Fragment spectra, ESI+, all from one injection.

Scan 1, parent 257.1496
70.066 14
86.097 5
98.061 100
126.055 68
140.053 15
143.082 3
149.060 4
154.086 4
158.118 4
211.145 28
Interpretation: Ion C12H21N2O4+, likely [M+H]+ of C12H20N2O4; structure open. Likely class: Carboxylic acids and derivatives. tR 10.1 min.
Candidates for C12H20N2O4 [M+H]+, with the chance of each: CCC(C)C(NC(=O)CN1CCCC1=O)C(=O)O (16%); CCC(C)C(NC(=O)C1CCCN1C=O)C(=O)O (in silico) (12%); not listed (72%)
Annotated peaks: 211.145: C11H19N2O2+; 158.118: C8H16NO2+; 154.086: C8H12NO2+; 149.060: C9H9O2+; 126.055: C6H8NO2+; 98.061: C5H8NO+; 86.097: C5H12N+; 70.066: C4H8N+

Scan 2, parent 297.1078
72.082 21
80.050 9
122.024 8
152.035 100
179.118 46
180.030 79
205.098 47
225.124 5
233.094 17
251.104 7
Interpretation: Composition C13H17N2O6+; not identified further. Likely class: Carboxylic acids and derivatives. tR 10.6 min.
Annotated peaks: 251.104: C12H15N2O4+; 233.094: C12H13N2O3+; 225.124: C11H17N2O3+; 205.098: C11H13N2O2+; 180.030: C8H6NO4+; 179.118: C10H15N2O+; 152.035: C7H6NO3+; 122.024: C6H4NO2+; 80.050: C5H6N+; 72.082: C4H10N+

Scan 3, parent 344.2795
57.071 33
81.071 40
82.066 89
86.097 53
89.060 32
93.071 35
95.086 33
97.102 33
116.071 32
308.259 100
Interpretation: Best ion formula, uncertain: C19H38NO4+. tR 10.3 min.
Annotated peaks: 308.259: C19H34NO2+; 97.102: C7H13+; 95.086: C7H11+; 93.071: C7H9+; 81.071: C6H9+; 57.071: C4H9+

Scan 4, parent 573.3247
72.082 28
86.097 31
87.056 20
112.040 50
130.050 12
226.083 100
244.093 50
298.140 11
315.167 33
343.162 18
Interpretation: Ion C25H45N6O9+, likely [M+H]+ of C25H44N6O9; structure open. Likely class: Carboxylic acids and derivatives. tR 10.3 min.
Annotated peaks: 343.162: C14H23N4O6+; 298.140: C13H20N3O5+; 244.093: C9H14N3O5+; 226.083: C9H12N3O4+; 130.050: C5H8NO3+; 112.040: C5H6NO2+; 87.056: C3H7N2O+; 86.097: C5H12N+; 72.082: C4H10N+

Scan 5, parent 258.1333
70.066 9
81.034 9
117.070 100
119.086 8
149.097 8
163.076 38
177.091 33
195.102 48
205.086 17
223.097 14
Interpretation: Composition C12H20NO5+; not identified further. tR 10.2 min.
Annotated peaks: 223.097: C12H15O4+; 205.086: C12H13O3+; 195.102: C11H15O3+; 177.091: C11H13O2+; 163.076: C10H11O2+; 149.097: C10H13O+; 119.086: C9H11+; 117.070: C9H9+; 81.034: C5H5O+

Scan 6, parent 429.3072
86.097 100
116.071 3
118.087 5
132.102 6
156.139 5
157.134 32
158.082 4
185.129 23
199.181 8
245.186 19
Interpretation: Ion C21H41N4O5+, likely [M+H]+ of C21H40N4O5; structure open. Likely class: Polypeptides. tR 10.2 min.
Annotated peaks: 245.186: C12H25N2O3+; 199.181: C11H23N2O+; 185.129: C9H17N2O2+; 158.082: C7H12NO3+; 157.134: C8H17N2O+; 156.139: C9H18NO+; 132.102: C6H14NO2+; 118.087: C5H12NO2+; 86.097: C5H12N+

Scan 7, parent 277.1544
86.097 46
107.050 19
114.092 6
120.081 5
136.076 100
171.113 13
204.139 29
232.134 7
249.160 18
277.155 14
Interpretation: [M+H]+ of C15H20N2O3. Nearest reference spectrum Cyclo(Tyr-Leu), CC(C)CC1NC(=O)C(Cc2ccc(O)cc2)NC1=O; the fit is partial, so an isomer is as likely. Class: Organic acids and derivatives / Carboxylic acids and derivatives. tR 10.2 min.
Annotated peaks: 277.155: C15H21N2O3+ (precursor); 249.160: C14H21N2O2+; 232.134: C14H18NO2+; 204.139: C13H18NO+; 171.113: C8H15N2O2+; 136.076: C8H10NO+; 114.092: C6H12NO+; 107.050: C7H7O+; 86.097: C5H12N+

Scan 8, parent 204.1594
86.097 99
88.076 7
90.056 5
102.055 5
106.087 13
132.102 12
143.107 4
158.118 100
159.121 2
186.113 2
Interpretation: Composition C10H22NO3+; not identified further. tR 10.4 min.
Annotated peaks: 158.118: C8H16NO2+; 143.107: C8H15O2+; 132.102: C6H14NO2+; 106.087: C4H12NO2+; 102.055: C4H8NO2+; 90.056: C3H8NO2+; 88.076: C4H10NO+; 86.097: C5H12N+

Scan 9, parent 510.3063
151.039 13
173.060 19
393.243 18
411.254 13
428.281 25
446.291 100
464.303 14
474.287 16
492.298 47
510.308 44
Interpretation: The ion is best explained as C27H44NO8+. tR 10.8 min.
Annotated peaks: 510.308: C27H44NO8+ (precursor); 492.298: C27H42NO7+; 474.287: C27H40NO6+; 464.303: C26H42NO6+; 446.291: C26H40NO5+; 428.281: C26H38NO4+; 411.254: C26H35O4+; 393.243: C26H33O3+; 173.060: C11H9O2+; 151.039: C8H7O3+

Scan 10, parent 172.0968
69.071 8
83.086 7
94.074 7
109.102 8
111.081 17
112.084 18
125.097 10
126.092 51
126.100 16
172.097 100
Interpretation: Composition C8H14NO3+; not identified further. May be an in-source fragment. tR 10.8 min.
Annotated peaks: 172.097: C8H14NO3+ (precursor); 126.092: C7H12NO+; 111.081: C7H11O+; 83.086: C6H11+; 69.071: C5H9+

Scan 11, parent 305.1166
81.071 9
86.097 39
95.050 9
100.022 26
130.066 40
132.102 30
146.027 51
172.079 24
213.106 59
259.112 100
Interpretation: Ion C12H21N2O5S+, likely [M+H]+ of C12H20N2O5S; structure open. Likely class: Carboxylic acids and derivatives. tR 10.7 min.
Candidates for C12H20N2O5S [M+H]+, with the chance of each: CCC(C)C(NC(=O)C1CSCC(C(=O)O)N1)C(=O)O (in silico) (5%); CCC(C)C(NC(=O)C1CSC(C)(C(=O)O)N1)C(=O)O (in silico) (4%); CCC(C)C(NC(=O)C1(C)NC(C(=O)O)CS1)C(=O)O (in silico) (3%); not listed (88%)
Annotated peaks: 259.112: C11H19N2O3S+; 213.106: C10H17N2OS+; 172.079: C8H14NOS+; 146.027: C5H8NO2S+; 132.102: C6H14NO2+; 130.066: C9H8N+; 100.022: C4H6NS+; 95.050: C6H7O+; 86.097: C5H12N+; 81.071: C6H9+

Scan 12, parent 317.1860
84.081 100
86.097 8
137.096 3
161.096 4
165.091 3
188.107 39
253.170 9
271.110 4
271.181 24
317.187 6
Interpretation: Level 4: C18H24N2O3 | [M+H]+. tR 10.4 min.
Annotated peaks: 317.187: C18H25N2O3+ (precursor); 271.181: C17H23N2O+; 253.170: C17H21N2+; 188.107: C12H14NO+; 161.096: C11H13O+; 86.097: C5H12N+; 84.081: C5H10N+

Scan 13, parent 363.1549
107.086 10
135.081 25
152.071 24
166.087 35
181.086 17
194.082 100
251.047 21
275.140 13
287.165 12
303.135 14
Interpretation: Ion C18H23N2O6+; neutral C18H22N2O6, RDBE 9; structure open. tR 10.1 min.
Annotated peaks: 303.135: C16H19N2O4+; 275.140: C15H19N2O3+; 194.082: C10H12NO3+; 181.086: C10H13O3+; 166.087: C9H12NO2+; 152.071: C8H10NO2+; 135.081: C9H11O+; 107.086: C8H11+

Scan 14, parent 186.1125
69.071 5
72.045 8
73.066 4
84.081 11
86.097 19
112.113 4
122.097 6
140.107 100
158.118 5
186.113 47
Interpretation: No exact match. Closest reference: 2-methyl-2-(piperidin-1-yl)propanoic acid, CC(C)(C(=O)O)N1CCCCC1 ([M+H]+ 172.1332), shifted by +13.9793 (+O -H2). Ion C9H16NO3+, neutral C9H15NO3. The formula is firmer than the structure. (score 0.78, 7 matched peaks). tR 10.4 min.
Annotated peaks: 186.113: C9H16NO3+ (precursor); 140.107: C8H14NO+; 86.097: C5H12N+; 84.081: C5H10N+; 72.045: C3H6NO+; 69.071: C5H9+

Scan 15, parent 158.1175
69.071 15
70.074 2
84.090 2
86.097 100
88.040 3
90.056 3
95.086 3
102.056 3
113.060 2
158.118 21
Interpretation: Composition C8H16NO2+; not identified further. tR 10.3 min.
Annotated peaks: 158.118: C8H16NO2+ (precursor); 86.097: C5H12N+; 69.071: C5H9+

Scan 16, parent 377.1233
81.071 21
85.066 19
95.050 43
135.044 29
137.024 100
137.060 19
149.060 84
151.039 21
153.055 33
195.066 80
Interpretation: Ion C19H21O8+; neutral C19H20O8, RDBE 10; structure open. tR 10.7 min.
Annotated peaks: 195.066: C10H11O4+; 153.055: C8H9O3+; 151.039: C8H7O3+; 149.060: C9H9O2+; 137.060: C8H9O2+; 137.024: C7H5O3+; 135.044: C8H7O2+; 95.050: C6H7O+; 85.066: C5H9O+; 81.071: C6H9+

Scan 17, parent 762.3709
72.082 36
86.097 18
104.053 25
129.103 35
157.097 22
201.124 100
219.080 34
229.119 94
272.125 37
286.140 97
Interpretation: Composition C32H56N7O12S+; not identified further. Likely class: Carboxylic acids and derivatives. tR 10.2 min.
Annotated peaks: 286.140: C12H20N3O5+; 272.125: C11H18N3O5+; 229.119: C10H17N2O4+; 219.080: C8H15N2O3S+; 201.124: C9H17N2O3+; 157.097: C7H13N2O2+; 129.103: C6H13N2O+; 104.053: C4H10NS+; 86.097: C5H12N+; 72.082: C4H10N+

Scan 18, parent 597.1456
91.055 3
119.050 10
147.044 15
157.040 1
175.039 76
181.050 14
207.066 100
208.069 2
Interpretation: Best ion formula, uncertain: C26H29O16+. Likely class: Organooxygen compounds. tR 10.7 min.
Annotated peaks: 207.066: C11H11O4+; 181.050: C9H9O4+; 175.039: C10H7O3+; 147.044: C9H7O2+; 119.050: C8H7O+

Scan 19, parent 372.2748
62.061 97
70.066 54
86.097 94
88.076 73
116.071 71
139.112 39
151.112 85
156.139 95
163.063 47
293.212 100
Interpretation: Ion C20H38NO5+, likely [M+H]+ of C20H37NO5; structure open. tR 10.0 min.
Annotated peaks: 293.212: C18H29O3+; 163.063: C9H9NO2+•; 156.139: C9H18NO+; 151.112: C10H15O+; 139.112: C9H15O+; 116.071: C5H10NO2+; 88.076: C4H10NO+; 86.097: C5H12N+; 70.066: C4H8N+; 62.061: C2H8NO+

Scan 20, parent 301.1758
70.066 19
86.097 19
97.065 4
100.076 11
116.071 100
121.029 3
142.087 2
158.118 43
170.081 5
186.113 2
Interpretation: Ion C14H25N2O5+, likely [M+H]+ of C14H24N2O5; structure open. Likely class: Carboxylic acids and derivatives. tR 10.6 min.
Candidates for C14H24N2O5 [M+H]+, with the chance of each: CCC(C)C(NC(=O)C(C)O)C(=O)N1CCCC1C(=O)O (in silico) (14%); not listed (86%)
Annotated peaks: 170.081: C8H12NO3+; 158.118: C8H16NO2+; 116.071: C5H10NO2+; 100.076: C5H10NO+; 86.097: C5H12N+; 70.066: C4H8N+

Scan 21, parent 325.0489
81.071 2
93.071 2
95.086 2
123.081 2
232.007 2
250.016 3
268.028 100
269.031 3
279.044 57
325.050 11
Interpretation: Formula only (level 4): C13H12N2O6S, [M+H]+. tR 10.7 min.
Annotated peaks: 325.050: C13H13N2O6S+ (precursor); 279.044: C12H11N2O4S+; 268.028: C11H10NO5S+

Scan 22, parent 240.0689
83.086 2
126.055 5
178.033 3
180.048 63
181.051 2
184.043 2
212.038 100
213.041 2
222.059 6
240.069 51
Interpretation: C11H14NO3S+ fits the precursor and fragments; [M+H]+ of C11H13NO3S. Structure not assigned. tR 10.7 min.
Annotated peaks: 240.069: C11H14NO3S+ (precursor); 222.059: C11H12NO2S+; 212.038: C9H10NO3S+; 180.048: C9H10NOS+; 126.055: C6H8NO2+

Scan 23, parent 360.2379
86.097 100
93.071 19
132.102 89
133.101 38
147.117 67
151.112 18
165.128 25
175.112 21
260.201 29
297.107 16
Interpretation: Ion C18H34NO6+, likely [M+H]+ of C18H33NO6; structure open. Likely class: Carboxylic acids and derivatives. tR 10.6 min.
Annotated peaks: 260.201: C17H26NO+; 175.112: C12H15O+; 165.128: C11H17O+; 151.112: C10H15O+; 147.117: C11H15+; 133.101: C10H13+; 132.102: C6H14NO2+; 93.071: C7H9+; 86.097: C5H12N+

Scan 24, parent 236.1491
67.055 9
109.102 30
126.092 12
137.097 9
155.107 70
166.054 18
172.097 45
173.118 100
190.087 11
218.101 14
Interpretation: Composition C10H22NO5+; not identified further. tR 10.6 min.
Annotated peaks: 173.118: C9H17O3+; 172.097: C8H14NO3+; 155.107: C9H15O2+; 137.097: C9H13O+; 109.102: C8H13+; 67.055: C5H7+

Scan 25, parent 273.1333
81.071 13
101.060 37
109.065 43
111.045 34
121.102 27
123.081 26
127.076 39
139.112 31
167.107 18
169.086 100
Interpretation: C13H21O6+ fits the precursor and fragments; [M+H]+ of C13H20O6. Structure not assigned. tR 10.1 min.
Annotated peaks: 169.086: C9H13O3+; 167.107: C10H15O2+; 139.112: C9H15O+; 127.076: C7H11O2+; 123.081: C8H11O+; 121.102: C9H13+; 111.045: C6H7O2+; 109.065: C7H9O+; 101.060: C5H9O2+; 81.071: C6H9+

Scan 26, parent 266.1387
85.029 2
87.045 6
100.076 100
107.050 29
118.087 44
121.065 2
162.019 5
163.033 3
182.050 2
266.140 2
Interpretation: Composition C14H20NO4+; not identified further. tR 10.4 min.
Annotated peaks: 266.140: C14H20NO4+ (precursor); 118.087: C5H12NO2+; 107.050: C7H7O+; 100.076: C5H10NO+; 87.045: C4H7O2+

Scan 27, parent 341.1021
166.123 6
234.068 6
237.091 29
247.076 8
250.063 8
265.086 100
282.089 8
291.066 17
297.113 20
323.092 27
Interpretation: Ion C19H17O6+, likely [M+H]+ of C19H16O6; structure open. tR 10.7 min.
Annotated peaks: 323.092: C19H15O5+; 297.113: C18H17O4+; 291.066: C18H11O4+; 265.086: C17H13O3+; 247.076: C17H11O2+; 237.091: C16H13O2+

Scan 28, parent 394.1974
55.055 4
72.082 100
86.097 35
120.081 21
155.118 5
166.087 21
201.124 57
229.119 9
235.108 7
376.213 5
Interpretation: Ion C19H28N3O6+, likely [M+H]+ of C19H27N3O6; structure open. tR 10.2 min.
Candidates for C19H27N3O6 [M+H]+, with the chance of each: Glu-Val-Phe, CC(C)C(NC(=O)C(N)CCC(=O)O)C(=O)NC(Cc1ccccc1)C(=O)O (15%); Val-Glu-Phe, CC(C)C(N)C(=O)NC(CCC(=O)O)C(=O)NC(Cc1ccccc1)C(=O)O (7%); CC(C)C(NC(=O)CCC(N)C(=O)O)C(=O)NC(Cc1ccccc1)C(=O)O (in silico) (7%); not listed (71%)
Annotated peaks: 235.108: C12H15N2O3+; 229.119: C10H17N2O4+; 201.124: C9H17N2O3+; 166.087: C9H12NO2+; 155.118: C8H15N2O+; 120.081: C8H10N+; 86.097: C5H12N+; 72.082: C4H10N+

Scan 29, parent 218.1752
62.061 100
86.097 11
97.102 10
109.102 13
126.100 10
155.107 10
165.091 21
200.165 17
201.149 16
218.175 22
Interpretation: Best ion formula, uncertain: C11H24NO3+. tR 10.0 min.
Annotated peaks: 218.175: C11H24NO3+ (precursor); 201.149: C11H21O3+; 200.165: C11H22NO2+; 155.107: C9H15O2+; 109.102: C8H13+; 97.102: C7H13+; 86.097: C5H12N+; 62.061: C2H8NO+

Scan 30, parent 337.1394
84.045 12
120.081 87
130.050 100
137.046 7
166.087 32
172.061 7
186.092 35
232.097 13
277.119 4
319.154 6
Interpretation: Ion C16H21N2O6+, likely [M+H]+ of C16H20N2O6; structure open. Likely class: Carboxylic acids and derivatives. tR 10.4 min.
Candidates for C16H20N2O6 [M+H]+, with the chance of each: CC(=O)NC(CCC(=O)NC(Cc1ccccc1)C(=O)O)C(=O)O (in silico) (19%); not listed (81%)
Annotated peaks: 277.119: C14H17N2O4+; 232.097: C13H14NO3+; 186.092: C12H12NO+; 172.061: C7H10NO4+; 166.087: C9H12NO2+; 137.046: C4H9O5+; 130.050: C5H8NO3+; 120.081: C8H10N+; 84.045: C4H6NO+

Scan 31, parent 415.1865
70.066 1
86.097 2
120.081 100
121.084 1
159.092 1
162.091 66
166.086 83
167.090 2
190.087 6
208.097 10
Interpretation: Composition C22H27N2O6+; not identified further. Likely class: Carboxylic acids and derivatives. tR 10.7 min.
Candidates for C11H13NO3 [2M+H]+, with the chance of each: N-acetylphenylalanine, CC(=O)NC(Cc1ccccc1)C(=O)O (30%); not listed (70%)
Annotated peaks: 208.097: C11H14NO3+; 190.087: C11H12NO2+; 166.086: C9H12NO2+; 162.091: C10H12NO+; 120.081: C8H10N+

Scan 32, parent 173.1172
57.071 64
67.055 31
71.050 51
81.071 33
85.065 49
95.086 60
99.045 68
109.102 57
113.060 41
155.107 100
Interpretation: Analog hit: 10-Hydroxydecanoic acid | O=C(O)CCCCCCCCCO | [M+H-H2O]+ | delta +1.9793 | +O -CH2. Ion formula C9H17O3+. The formula is firmer than the structure. tR 10.3 min.
Annotated peaks: 155.107: C9H15O2+; 113.060: C6H9O2+; 109.102: C8H13+; 99.045: C5H7O2+; 95.086: C7H11+; 85.065: C5H9O+; 81.071: C6H9+; 71.050: C4H7O+; 67.055: C5H7+; 57.071: C4H9+

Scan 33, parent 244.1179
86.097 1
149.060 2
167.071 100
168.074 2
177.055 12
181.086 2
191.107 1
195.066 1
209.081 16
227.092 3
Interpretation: Ion C11H18NO5+, likely [M+NH4]+ of C11H14O5; structure open. tR 10.5 min.
Candidates for C11H14O5 [M+NH4]+, with the chance of each: 3-(3-methylfuran-2,5-diyl)-dipropionic acid, Cc1cc(CCC(=O)O)oc1CCC(=O)O (10%); not listed (90%)
Annotated peaks: 209.081: C11H13O4+; 177.055: C10H9O3+; 167.071: C9H11O3+

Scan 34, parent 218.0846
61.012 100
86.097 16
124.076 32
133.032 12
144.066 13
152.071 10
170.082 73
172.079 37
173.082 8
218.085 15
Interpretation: Ion C9H16NO3S+, likely [M+H]+ of C9H15NO3S; structure open. tR 10.5 min.
Annotated peaks: 218.085: C9H16NO3S+ (precursor); 172.079: C8H14NOS+; 170.082: C8H12NO3+; 152.071: C8H10NO2+; 144.066: C6H10NO3+; 133.032: C5H9O2S+; 124.076: C7H10NO+; 86.097: C5H12N+; 61.012: C2H5S+

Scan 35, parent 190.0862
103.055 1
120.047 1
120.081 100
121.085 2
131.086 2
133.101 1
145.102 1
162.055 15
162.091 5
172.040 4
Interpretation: Composition C11H12NO2+; not identified further. tR 10.7 min.
Candidates, with the chance of each: N-acetylphenylalanine, CC(=O)NC(Cc1ccccc1)C(=O)O as [M+H-H2O]+ (22%); 4-benzyl-2-methyl-4H-1,3-oxazol-5-one, CC1=NC(Cc2ccccc2)C(=O)O1 as [M+H]+ (9%); not listed (69%)
Annotated peaks: 162.091: C10H12NO+; 162.055: C9H8NO2+; 120.081: C8H10N+

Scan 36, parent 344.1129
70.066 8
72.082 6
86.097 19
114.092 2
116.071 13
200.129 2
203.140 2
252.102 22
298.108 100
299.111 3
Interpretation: Best ion formula, uncertain: C18H18NO6+. tR 10.6 min.
Annotated peaks: 298.108: C17H16NO4+; 252.102: C16H14NO2+; 116.071: C5H10NO2+; 72.082: C4H10N+; 70.066: C4H8N+

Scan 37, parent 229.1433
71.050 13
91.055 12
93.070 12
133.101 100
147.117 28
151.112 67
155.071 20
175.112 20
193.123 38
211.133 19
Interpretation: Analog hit: 12-hydroxyjasmonic acid | O=C(O)CC1CCC(=O)C1CC=CCCO | [M+H]+ | delta +2.0157 | +H2. Likely C12H20O4, observed as [M+H]+. Treat the relationship as a lead only. tR 10.3 min.
Annotated peaks: 211.133: C12H19O3+; 193.123: C12H17O2+; 175.112: C12H15O+; 155.071: C8H11O3+; 151.112: C10H15O+; 147.117: C11H15+; 133.101: C10H13+; 93.070: C7H9+; 91.055: C7H7+

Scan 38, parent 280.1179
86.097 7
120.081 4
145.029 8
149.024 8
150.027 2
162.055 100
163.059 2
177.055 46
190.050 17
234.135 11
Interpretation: Best ion formula, uncertain: C14H18NO5+. tR 10.4 min.
Annotated peaks: 190.050: C10H8NO3+; 177.055: C10H9O3+; 162.055: C9H8NO2+; 149.024: C8H5O3+; 145.029: C9H5O2+; 120.081: C8H10N+; 86.097: C5H12N+

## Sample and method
Species: Mus musculus
Acquired on: Q-Exactive
Study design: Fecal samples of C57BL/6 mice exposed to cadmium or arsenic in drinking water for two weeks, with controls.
Medium: drinking water
Material: feces
Time: 2 weeks exposure
Method: nanoLC Q-Exactive positive DDA
Strain: C57BL/6
Title: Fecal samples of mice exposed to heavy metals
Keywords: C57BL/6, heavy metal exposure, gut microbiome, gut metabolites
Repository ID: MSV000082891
